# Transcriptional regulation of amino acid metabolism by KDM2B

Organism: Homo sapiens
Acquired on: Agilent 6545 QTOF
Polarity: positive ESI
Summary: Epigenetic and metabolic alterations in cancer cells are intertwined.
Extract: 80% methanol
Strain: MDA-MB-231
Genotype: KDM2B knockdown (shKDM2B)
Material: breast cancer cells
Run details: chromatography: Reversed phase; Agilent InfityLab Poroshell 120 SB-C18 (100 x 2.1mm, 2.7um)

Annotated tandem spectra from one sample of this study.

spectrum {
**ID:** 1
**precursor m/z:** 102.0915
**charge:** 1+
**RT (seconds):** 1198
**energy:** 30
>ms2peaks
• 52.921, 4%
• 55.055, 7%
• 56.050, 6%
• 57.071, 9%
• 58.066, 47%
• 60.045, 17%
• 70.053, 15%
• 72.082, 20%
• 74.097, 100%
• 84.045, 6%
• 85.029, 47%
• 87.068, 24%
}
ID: The ion is C5H12NO+.
Peaks:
- 55.055 C4H7+ (loss of CH5NO)
- 56.050 C3H6N+ (loss of C2H6O)
- 57.071 C4H9+ (loss of CH3NO)
- 58.066 C3H8N+ (loss of C2H4O)
- 60.045 C2H6NO+ (loss of C3H6)
- 74.097 C4H12N+ (loss of CO)

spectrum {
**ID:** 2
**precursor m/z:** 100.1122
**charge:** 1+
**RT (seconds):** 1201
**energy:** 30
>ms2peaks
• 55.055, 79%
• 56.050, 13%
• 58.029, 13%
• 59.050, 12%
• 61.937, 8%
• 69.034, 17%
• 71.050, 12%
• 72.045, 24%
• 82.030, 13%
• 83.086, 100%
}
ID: Ion C6H14N+, likely [M+H]+ of C6H13N; structure open.
Candidates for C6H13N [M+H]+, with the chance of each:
- Cyclohexylamine, NC1CCCCC1, p=0.43
- something else, p=0.57
Peaks:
- 55.055 C4H7+ (loss of C2H7N)
- 56.050 C3H6N+ (loss of C3H8)
- 83.086 C6H11+ (loss of NH3)

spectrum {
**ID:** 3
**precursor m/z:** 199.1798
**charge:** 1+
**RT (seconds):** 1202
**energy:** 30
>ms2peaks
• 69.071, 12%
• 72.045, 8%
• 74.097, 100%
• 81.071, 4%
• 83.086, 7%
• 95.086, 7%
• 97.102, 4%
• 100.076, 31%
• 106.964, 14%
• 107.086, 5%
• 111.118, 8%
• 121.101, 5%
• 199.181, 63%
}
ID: Ion C11H23N2O+, likely [M+H]+ of C11H22N2O; structure open. Likely class: Organic carbonic acids and derivatives.
Candidates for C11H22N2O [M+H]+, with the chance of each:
- 3-cyclohexyl-1,1-diethylurea, CCN(CC)C(=O)NC1CCCCC1, p=0.20
- something else, p=0.80
Peaks:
- 69.071 C5H9+
- 72.045 C3H6NO+
- 74.097 C4H12N+
- 81.071 C6H9+
- 83.086 C6H11+
- 95.086 C7H11+
- 97.102 C7H13+
- 100.076 C5H10NO+ (loss of C6H13N)
- 107.086 C8H11+ (loss of C3H12N2O)
- 111.118 C8H15+ (loss of C3H8N2O)
- 121.101 C9H13+ (loss of C2H10N2O)
- 199.181 C11H23N2O+ precursor

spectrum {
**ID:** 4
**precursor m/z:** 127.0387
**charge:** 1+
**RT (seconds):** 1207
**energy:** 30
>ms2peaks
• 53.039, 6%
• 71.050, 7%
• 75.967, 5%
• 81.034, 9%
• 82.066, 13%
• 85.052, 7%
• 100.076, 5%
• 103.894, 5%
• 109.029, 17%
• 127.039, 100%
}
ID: The ion is C6H7O3+.
Peaks:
- 53.039 C4H5+ (loss of C2H2O3)
- 71.050 C4H7O+ (loss of C2O2)
- 81.034 C5H5O+ (loss of CH2O2)
- 109.029 C6H5O2+ (loss of H2O)
- 127.039 C6H7O3+ precursor

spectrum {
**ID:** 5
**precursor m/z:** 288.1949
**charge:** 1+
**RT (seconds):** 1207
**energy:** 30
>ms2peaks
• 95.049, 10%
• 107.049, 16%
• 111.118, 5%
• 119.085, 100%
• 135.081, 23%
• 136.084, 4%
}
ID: The ion is C18H26NO2+. Likely class: Benzene and substituted derivatives.
Peaks:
- 95.049 C6H7O+
- 107.049 C7H7O+
- 111.118 C8H15+
- 119.085 C9H11+
- 135.081 C9H11O+
